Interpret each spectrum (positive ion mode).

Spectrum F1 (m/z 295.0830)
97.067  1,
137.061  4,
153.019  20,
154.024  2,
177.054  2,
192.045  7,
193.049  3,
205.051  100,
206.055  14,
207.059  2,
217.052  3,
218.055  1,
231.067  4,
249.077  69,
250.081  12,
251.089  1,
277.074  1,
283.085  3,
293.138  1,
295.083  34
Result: Ion C14H15O7+, likely [M+H]+ of C14H14O7; structure open. Confidence 0.97. Eluted at 237 s.
Peak assignments: 295.083 C14H15O7+ (precursor); 249.077 C13H13O5+ (loss of CH2O2); 205.051 C11H9O4+ (loss of C3H6O3); 153.019 C7H5O4+ (loss of C7H10O3)
Structure candidates for C14H14O7 [M+H]+, most likely first: O=C(O)C(O)CCCc1cc(=O)c2c(O)cc(O)cc2o1 (in silico), p=0.15; none of these, p=0.85

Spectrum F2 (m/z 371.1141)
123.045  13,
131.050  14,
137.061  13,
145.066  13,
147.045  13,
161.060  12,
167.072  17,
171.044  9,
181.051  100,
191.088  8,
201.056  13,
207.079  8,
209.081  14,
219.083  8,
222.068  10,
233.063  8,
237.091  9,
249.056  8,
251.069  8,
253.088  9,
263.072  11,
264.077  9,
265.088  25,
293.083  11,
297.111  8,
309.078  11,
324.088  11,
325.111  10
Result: Composition C20H19O7+; not identified further. Confidence 0.99. Eluted at 240 s.
Peak assignments: 325.111 C19H17O5+ (loss of CH2O2); 309.078 C18H13O5+ (loss of C2H6O2); 293.083 C18H13O4+ (loss of C2H6O3); 265.088 C17H13O3+ (loss of C3H6O4); 263.072 C17H11O3+ (loss of C3H8O4); 253.088 C16H13O3+ (loss of C4H6O4); 249.056 C16H9O3+ (loss of C4H10O4); 237.091 C16H13O2+ (loss of C4H6O5); 233.063 C16H9O2+ (loss of C4H10O5); 219.083 C16H11O+ (loss of C4H8O6); 209.081 C11H13O4+ (loss of C9H6O3); 201.056 C12H9O3+ (loss of C8H10O4); 191.088 C15H11+ (loss of C5H8O7); 181.051 C9H9O4+ (loss of C11H10O3); 171.044 C11H7O2+; 167.072 C9H11O3+; 161.060 C10H9O2+; 147.045 C9H7O2+; 145.066 C10H9O+; 137.061 C8H9O2+; 131.050 C9H7O+; 123.045 C7H7O2+

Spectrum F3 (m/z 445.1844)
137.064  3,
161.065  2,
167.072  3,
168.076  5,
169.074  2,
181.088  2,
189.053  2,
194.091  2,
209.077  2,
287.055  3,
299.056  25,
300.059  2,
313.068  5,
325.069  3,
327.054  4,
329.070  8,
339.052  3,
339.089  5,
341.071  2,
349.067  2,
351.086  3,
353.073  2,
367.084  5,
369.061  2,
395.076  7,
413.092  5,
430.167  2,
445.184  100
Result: Ion C22H30NaO8+, likely [M+Na]+ of C22H30O8; structure open. Another ion of the same compound would help confirm this. Confidence 0.93. Eluted at 244 s.
Peak assignments: 445.184 C22H30NaO8+ (precursor); 329.070 C15H14NaO7+ (loss of C7H16O); 299.056 C14H12NaO6+ (loss of C8H18O2); 287.055 C13H12NaO6+ (loss of C9H18O2); 189.053 C9H10NaO3+; 181.088 C10H13O3+; 167.072 C9H11O3+

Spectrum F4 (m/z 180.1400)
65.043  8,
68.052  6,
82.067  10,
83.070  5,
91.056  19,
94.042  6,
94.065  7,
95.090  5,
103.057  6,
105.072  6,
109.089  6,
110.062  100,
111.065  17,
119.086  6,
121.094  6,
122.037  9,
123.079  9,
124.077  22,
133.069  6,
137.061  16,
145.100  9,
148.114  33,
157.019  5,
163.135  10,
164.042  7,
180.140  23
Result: Composition C11H18NO+; not identified further. Confidence 0.97. Eluted at 245 s.
Peak assignments: 180.140 C11H18NO+ (precursor); 148.114 C10H14N+ (loss of CH4O); 124.077 C7H10NO+ (loss of C4H8); 119.086 C9H11+ (loss of C2H7NO); 110.062 C6H8NO+ (loss of C5H10); 105.072 C8H9+ (loss of C3H9NO); 103.057 C8H7+ (loss of C3H11NO); 94.065 C6H8N+ (loss of C5H10O); 91.056 C7H7+ (loss of C4H11NO); 82.067 C5H8N+ (loss of C6H10O)

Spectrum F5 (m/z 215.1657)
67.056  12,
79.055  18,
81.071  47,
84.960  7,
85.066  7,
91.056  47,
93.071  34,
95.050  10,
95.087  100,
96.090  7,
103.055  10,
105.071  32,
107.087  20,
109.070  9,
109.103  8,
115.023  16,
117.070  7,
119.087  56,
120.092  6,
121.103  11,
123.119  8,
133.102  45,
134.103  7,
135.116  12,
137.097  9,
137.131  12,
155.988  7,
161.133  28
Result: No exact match. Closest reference: 3-Hydroxydecanoic acid, CCCCCCCC(O)CC(=O)O ([M+H]+ 189.1485), shifted by +26.0157 (+C2H2). That gives C12H22O3 ([M+H]+). The scaffold is a hypothesis. Eluted at 248 s.
Peak assignments: 161.133 C12H17+ (loss of 3 H2O); 137.097 C9H13O+ (loss of C3H10O2); 135.116 C10H15+ (loss of C2H8O3); 133.102 C10H13+ (loss of C2H10O3); 121.103 C9H13+ (loss of C3H10O3); 119.087 C9H11+ (loss of C3H12O3); 117.070 C9H9+ (loss of C3H14O3); 109.103 C8H13+ (loss of C4H10O3); 107.087 C8H11+ (loss of C4H12O3); 105.071 C8H9+ (loss of C4H14O3); 95.087 C7H11+ (loss of C5H12O3); 95.050 C6H7O+ (loss of C6H16O2); 93.071 C7H9+ (loss of C5H14O3); 91.056 C7H7+ (loss of C5H16O3); 85.066 C5H9O+ (loss of C7H14O2); 81.071 C6H9+ (loss of C6H14O3); 79.055 C6H7+ (loss of C6H16O3); 67.056 C5H7+ (loss of C7H16O3)

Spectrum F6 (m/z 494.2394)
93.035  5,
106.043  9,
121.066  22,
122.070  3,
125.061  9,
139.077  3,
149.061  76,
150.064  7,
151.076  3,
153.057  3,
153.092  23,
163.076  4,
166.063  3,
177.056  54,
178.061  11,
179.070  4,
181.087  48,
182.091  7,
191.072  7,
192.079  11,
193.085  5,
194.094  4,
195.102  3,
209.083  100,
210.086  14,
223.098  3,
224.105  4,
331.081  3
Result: Ion C25H36NO9+, likely [M+NH4]+ of C25H32O9; structure open. Confidence 0.98. Eluted at 249 s.
Peak assignments: 209.083 C11H13O4+; 191.072 C11H11O3+; 181.087 C10H13O3+; 177.056 C10H9O3+; 163.076 C10H11O2+; 153.092 C9H13O2+; 149.061 C9H9O2+; 125.061 C7H9O2+; 121.066 C8H9O+; 93.035 C6H5O+
Structure candidates for C25H32O9 [M+NH4]+, most likely first: COc1cc(C(OC(C)=O)C(C)Oc2c(OC)cc(C=CCO)cc2OC)cc(OC)c1OC, p=0.12; none of these, p=0.88

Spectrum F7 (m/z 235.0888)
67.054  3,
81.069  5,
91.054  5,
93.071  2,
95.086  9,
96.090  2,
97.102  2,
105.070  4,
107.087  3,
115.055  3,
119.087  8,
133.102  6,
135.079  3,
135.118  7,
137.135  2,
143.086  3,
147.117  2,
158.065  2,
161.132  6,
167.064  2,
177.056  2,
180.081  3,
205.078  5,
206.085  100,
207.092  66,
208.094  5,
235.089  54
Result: Ion C15H11N2O+, likely [M+H]+ of C15H10N2O; structure open. Confidence 0.95. Eluted at 251 s.
Peak assignments: 235.089 C15H11N2O+ (precursor); 207.092 C14H11N2+ (loss of CO); 205.078 C14H9N2+ (loss of CH2O); 91.054 C7H7+ (loss of C8H4N2O)

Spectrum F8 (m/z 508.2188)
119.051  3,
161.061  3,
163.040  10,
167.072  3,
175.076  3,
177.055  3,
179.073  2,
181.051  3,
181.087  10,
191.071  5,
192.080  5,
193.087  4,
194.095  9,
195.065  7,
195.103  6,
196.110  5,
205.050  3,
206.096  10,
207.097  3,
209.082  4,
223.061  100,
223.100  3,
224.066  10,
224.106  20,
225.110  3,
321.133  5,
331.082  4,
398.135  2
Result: Ion C25H34NO10+, likely [M+NH4]+ of C25H30O10; structure open. Confidence 0.96. Eluted at 253 s.
Peak assignments: 331.082 C17H15O7+ (loss of C8H19NO3); 321.133 C17H21O6+ (loss of C8H13NO4); 223.061 C11H11O5+; 195.103 C11H15O3+; 193.087 C11H13O3+; 191.071 C11H11O3+; 181.087 C10H13O3+; 163.040 C9H7O3+

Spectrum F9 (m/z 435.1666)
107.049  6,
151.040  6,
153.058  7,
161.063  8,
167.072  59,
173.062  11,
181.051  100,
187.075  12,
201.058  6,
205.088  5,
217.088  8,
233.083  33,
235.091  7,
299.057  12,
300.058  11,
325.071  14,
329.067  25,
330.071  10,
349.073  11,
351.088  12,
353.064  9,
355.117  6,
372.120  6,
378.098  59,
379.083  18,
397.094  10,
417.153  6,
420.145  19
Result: Ion C22H27O9+, likely [M+H]+ of C22H26O9; structure open. Confidence 0.96. Eluted at 254 s.
Peak assignments: 351.088 C20H15O6+ (loss of C2H12O3); 233.083 C13H13O4+; 217.088 C13H13O3+; 205.088 C12H13O3+; 201.058 C12H9O3+; 187.075 C12H11O2+; 181.051 C9H9O4+; 173.062 C11H9O2+; 167.072 C9H11O3+; 153.058 C8H9O3+; 151.040 C8H7O3+; 107.049 C7H7O+
Structure candidates for C22H26O9 [M+H]+, most likely first: Ciwujiatone, COc1cc(C(=O)C2COC(c3cc(OC)c(O)c(OC)c3)C2CO)cc(OC)c1O, p=0.36; none of these, p=0.64

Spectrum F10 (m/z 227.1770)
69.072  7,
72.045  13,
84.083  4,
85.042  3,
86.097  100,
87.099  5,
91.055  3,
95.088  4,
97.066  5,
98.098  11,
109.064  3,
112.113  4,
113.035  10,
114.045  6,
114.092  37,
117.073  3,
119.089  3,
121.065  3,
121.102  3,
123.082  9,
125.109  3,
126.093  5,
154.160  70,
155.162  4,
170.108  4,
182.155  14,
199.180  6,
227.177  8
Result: Composition C12H23N2O2+; not identified further. Confidence 1.00. Eluted at 256 s.
Peak assignments: 227.177 C12H23N2O2+ (precursor); 199.180 C11H23N2O+ (loss of CO); 182.155 C11H20NO+ (loss of CH3NO); 154.160 C10H20N+ (loss of C2H3NO2); 126.093 C7H12NO+ (loss of C5H11NO); 123.082 C8H11O+ (loss of C4H12N2O); 114.092 C6H12NO+ (loss of C6H11NO); 113.035 C4H5N2O2+ (loss of C8H18); 112.113 C7H14N+ (loss of C5H9NO2); 98.098 C6H12N+ (loss of C6H11NO2); 97.066 C6H9O+ (loss of C6H14N2O); 86.097 C5H12N+ (loss of C7H11NO2); 72.045 C3H6NO+ (loss of C9H17NO); 69.072 C5H9+ (loss of C7H14N2O2)

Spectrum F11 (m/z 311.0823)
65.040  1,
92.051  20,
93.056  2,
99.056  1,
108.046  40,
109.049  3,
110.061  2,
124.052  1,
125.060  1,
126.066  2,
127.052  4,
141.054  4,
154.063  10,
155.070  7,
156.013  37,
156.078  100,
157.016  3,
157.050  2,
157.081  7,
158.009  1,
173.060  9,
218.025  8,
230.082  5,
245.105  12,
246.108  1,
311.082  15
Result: Composition C12H15N4O4S+; not identified further. Confidence 1.00. Eluted at 261 s.
Peak assignments: 311.082 C12H15N4O4S+ (precursor); 245.105 C12H13N4O2+ (loss of H2O2S); 218.025 C6H8N3O4S+ (loss of C6H7N); 156.078 C6H10N3O2+ (loss of C6H5NO2S); 156.013 C6H6NO2S+ (loss of C6H9N3O2); 154.063 C6H8N3O2+ (loss of C6H7NO2S); 108.046 C6H6NO+; 92.051 C6H6N+

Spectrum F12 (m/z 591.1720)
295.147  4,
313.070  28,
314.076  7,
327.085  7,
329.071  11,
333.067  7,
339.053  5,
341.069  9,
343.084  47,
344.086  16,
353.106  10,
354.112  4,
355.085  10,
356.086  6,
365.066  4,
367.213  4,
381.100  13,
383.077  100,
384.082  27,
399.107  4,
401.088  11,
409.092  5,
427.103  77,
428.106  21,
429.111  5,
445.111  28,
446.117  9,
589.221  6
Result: Level 3: related to the [M+H]+ ion of Cassiaoccidentalin A, CC1OC(c2c(O)cc3oc(-c4ccc(O)cc4)cc(=O)c3c2O)C(OC2OC(C)C(O)C(O)C2O)C(=O)C1O, with +CH2O (+30.0106 Da). Likely C28H30O14, observed as [M+H]+. Treat the relationship as a lead only. Eluted at 264 s.
Peak assignments: 427.103 C22H19O9+ (loss of C6H12O5); 409.092 C22H17O8+ (loss of C6H14O6); 401.088 C20H17O9+ (loss of C8H14O5); 399.107 C21H19O8+ (loss of C7H12O6); 383.077 C20H15O8+; 381.100 C21H17O7+; 365.066 C20H13O7+; 355.085 C19H15O7+; 353.106 C20H17O6+; 343.084 C18H15O7+; 341.069 C18H13O7+; 339.053 C18H11O7+; 329.071 C17H13O7+

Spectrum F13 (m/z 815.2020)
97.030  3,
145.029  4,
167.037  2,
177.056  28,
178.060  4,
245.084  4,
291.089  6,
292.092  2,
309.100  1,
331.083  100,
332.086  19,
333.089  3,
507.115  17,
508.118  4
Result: [M+H]+ of C38H38O20: COc1cc(-c2cc(=O)c3c(O)cc(OC4OC(C(=O)O)C(O)C(O)C4OC4OC(COC(=O)C=Cc5ccc(O)cc5)C(O)C(O)C4O)cc3o2)cc(OC)c1O, or an isomer much like it. Confidence 0.91. Eluted at 265 s.
Peak assignments: 507.115 C23H23O13+; 331.083 C17H15O7+; 291.089 C15H15O6+; 245.084 C14H13O4+; 177.056 C10H9O3+

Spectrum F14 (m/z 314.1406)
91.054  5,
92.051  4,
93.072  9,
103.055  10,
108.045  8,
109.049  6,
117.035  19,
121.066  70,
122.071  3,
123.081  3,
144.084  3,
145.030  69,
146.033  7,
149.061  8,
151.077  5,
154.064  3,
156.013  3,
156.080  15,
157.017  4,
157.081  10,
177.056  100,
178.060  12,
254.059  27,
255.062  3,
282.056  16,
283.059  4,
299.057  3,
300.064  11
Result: Formula C18H19NO4, ion [M+H]+. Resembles feruloyltyramine (COc1cc(C=CC(=O)NCCc2ccc(O)cc2)ccc1O) but not peak for peak; possibly an isomer. Eluted at 266 s.
Peak assignments: 177.056 C10H9O3+ (loss of C8H11NO); 149.061 C9H9O2+ (loss of C9H11NO2); 145.030 C9H5O2+ (loss of C9H15NO2); 121.066 C8H9O+ (loss of C10H11NO3); 117.035 C8H5O+ (loss of C10H15NO3); 103.055 C8H7+; 93.072 C7H9+; 91.054 C7H7+

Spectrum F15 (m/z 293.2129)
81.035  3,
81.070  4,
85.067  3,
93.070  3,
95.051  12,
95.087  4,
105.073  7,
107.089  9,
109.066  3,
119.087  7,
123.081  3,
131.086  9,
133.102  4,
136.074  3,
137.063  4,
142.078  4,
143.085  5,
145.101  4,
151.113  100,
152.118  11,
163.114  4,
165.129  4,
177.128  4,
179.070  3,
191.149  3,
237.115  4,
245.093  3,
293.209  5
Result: Composition C18H29O3+; not identified further. Confidence 0.99. Eluted at 271 s.
Peak assignments: 163.114 C11H15O+ (loss of C7H14O2); 151.113 C10H15O+ (loss of C8H14O2); 145.101 C11H13+ (loss of C7H16O3); 133.102 C10H13+ (loss of C8H16O3); 131.086 C10H11+ (loss of C8H18O3); 119.087 C9H11+ (loss of C9H18O3); 95.087 C7H11+ (loss of C11H18O3); 95.051 C6H7O+ (loss of C12H22O2); 81.070 C6H9+
Structure candidates for C18H28O3 [M+H]+, most likely first: FA 18:4+1O, CCC=CCC1C(=O)C=CC1CCCCCCCC(=O)O, p=0.07; 12,13(S)-EOTrE, CCC=CCC1OC1=CC=CCCCCCCCC(=O)O, p=0.04; none of these, p=0.89

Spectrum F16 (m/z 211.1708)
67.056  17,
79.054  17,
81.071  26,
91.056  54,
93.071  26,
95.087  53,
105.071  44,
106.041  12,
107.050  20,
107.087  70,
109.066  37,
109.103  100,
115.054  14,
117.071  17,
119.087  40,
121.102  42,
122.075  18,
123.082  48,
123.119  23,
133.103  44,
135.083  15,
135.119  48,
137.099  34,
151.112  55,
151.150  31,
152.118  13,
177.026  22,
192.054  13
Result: Composition C13H23O2+; not identified further. Confidence 1.00. Eluted at 272 s.
Peak assignments: 151.150 C11H19+ (loss of C2H4O2); 151.112 C10H15O+ (loss of C3H8O); 135.119 C10H15+ (loss of C3H8O2); 133.103 C10H13+ (loss of C3H10O2); 123.119 C9H15+ (loss of C4H8O2); 123.082 C8H11O+ (loss of C5H12O); 121.102 C9H13+ (loss of C4H10O2); 109.103 C8H13+ (loss of C5H10O2); 109.066 C7H9O+ (loss of C6H14O); 107.087 C8H11+ (loss of C5H12O2); 107.050 C7H7O+ (loss of C6H16O); 105.071 C8H9+ (loss of C5H14O2); 95.087 C7H11+ (loss of C6H12O2); 93.071 C7H9+ (loss of C6H14O2); 91.056 C7H7+ (loss of C6H16O2); 81.071 C6H9+ (loss of C7H14O2); 79.054 C6H7+ (loss of C7H16O2); 67.056 C5H7+ (loss of C8H16O2)

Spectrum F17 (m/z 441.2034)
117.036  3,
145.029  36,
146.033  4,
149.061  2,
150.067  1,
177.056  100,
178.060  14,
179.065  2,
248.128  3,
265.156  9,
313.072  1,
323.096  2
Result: Tentative: Diferuloyl putrescine (C24H28N2O6, [M+H]+), COc1cc(C=CC(=O)NCCCCNC(=O)C=Cc2ccc(O)c(OC)c2)ccc1O, or a close isomer. Eluted at 274 s.
Peak assignments: 265.156 C14H21N2O3+ (loss of C10H8O3); 177.056 C10H9O3+; 149.061 C9H9O2+; 145.029 C9H5O2+; 117.036 C8H5O+

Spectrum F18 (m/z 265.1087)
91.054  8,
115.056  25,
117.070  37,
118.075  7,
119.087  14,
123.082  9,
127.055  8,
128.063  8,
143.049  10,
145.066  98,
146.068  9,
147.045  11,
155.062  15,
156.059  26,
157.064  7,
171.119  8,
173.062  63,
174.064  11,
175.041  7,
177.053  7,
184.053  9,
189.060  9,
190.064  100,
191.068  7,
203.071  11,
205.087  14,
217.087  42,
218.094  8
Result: Composition C14H17O5+; not identified further. Confidence 0.97. Eluted at 277 s.
Peak assignments: 217.087 C13H13O3+ (loss of CH4O2); 205.087 C12H13O3+ (loss of C2H4O2); 203.071 C12H11O3+ (loss of C2H6O2); 175.041 C10H7O3+ (loss of C4H10O2); 173.062 C11H9O2+ (loss of C3H8O3); 147.045 C9H7O2+ (loss of C5H10O3); 145.066 C10H9O+ (loss of C4H8O4); 143.049 C10H7O+ (loss of C4H10O4); 127.055 C10H7+ (loss of C4H10O5); 123.082 C8H11O+ (loss of C6H6O4); 119.087 C9H11+ (loss of C5H6O5); 117.070 C9H9+ (loss of C5H8O5); 115.056 C9H7+ (loss of C5H10O5); 91.054 C7H7+ (loss of C7H10O5)

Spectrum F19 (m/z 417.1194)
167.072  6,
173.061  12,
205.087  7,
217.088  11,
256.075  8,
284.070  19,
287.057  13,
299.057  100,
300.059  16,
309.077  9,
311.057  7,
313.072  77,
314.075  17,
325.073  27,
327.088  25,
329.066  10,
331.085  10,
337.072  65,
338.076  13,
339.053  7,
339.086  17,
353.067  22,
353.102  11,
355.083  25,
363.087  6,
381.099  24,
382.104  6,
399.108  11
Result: Ion C21H21O9+, likely [M+H]+ of C21H20O9; structure open. Confidence 0.96. Eluted at 284 s.
Peak assignments: 399.108 C21H19O8+ (loss of H2O); 381.099 C21H17O7+ (loss of 2 H2O); 363.087 C21H15O6+ (loss of 3 H2O); 355.083 C19H15O7+ (loss of C2H6O2); 353.102 C20H17O6+ (loss of CH2O2 + H2O); 353.067 C19H13O7+ (loss of C2H8O2); 339.053 C18H11O7+ (loss of C3H10O2); 337.072 C19H13O6+ (loss of C2H8O3); 331.085 C17H15O7+ (loss of C4H6O2); 329.066 C17H13O7+ (loss of C4H8O2); 327.088 C18H15O6+ (loss of C3H6O3); 325.073 C18H13O6+ (loss of C3H8O3); 313.072 C17H13O6+ (loss of C4H8O3); 311.057 C17H11O6+ (loss of C4H10O3); 309.077 C18H13O5+ (loss of C3H8O4); 299.057 C16H11O6+ (loss of C5H10O3); 287.057 C15H11O6+ (loss of C6H10O3); 217.088 C13H13O3+; 205.087 C12H13O3+; 173.061 C11H9O2+; 167.072 C9H11O3+
Structure candidates for C21H20O9 [M+H]+, most likely first: CC1OC(c2c(O)cc(O)c3c(=O)cc(-c4ccc(O)c(O)c4)oc23)CC(O)C1O, p=0.12; CC1OC(c2c(O)cc3oc(-c4ccc(O)c(O)c4)cc(=O)c3c2O)CC(O)C1O, p=0.04; none of these, p=0.84

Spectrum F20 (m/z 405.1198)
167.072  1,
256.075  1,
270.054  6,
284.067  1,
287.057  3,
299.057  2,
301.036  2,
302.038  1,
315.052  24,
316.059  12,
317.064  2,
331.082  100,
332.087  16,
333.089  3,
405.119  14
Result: Ion C20H21O9+, likely [M+H]+ of C20H20O9; structure open. Confidence 0.91. Eluted at 284 s.
Peak assignments: 405.119 C20H21O9+ (precursor); 331.082 C17H15O7+ (loss of C3H6O2); 315.052 C16H11O7+ (loss of C4H10O2)

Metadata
Organism or sample type: Zea mays
Instrument: maXis
Preparation in this study: Foodomics extraction protocol for silage samples; LC-MS on a maXis QTOF instrument.
Treatment: after ensiling
Material: corn silage
Project: Corn silage samples 2017-2018
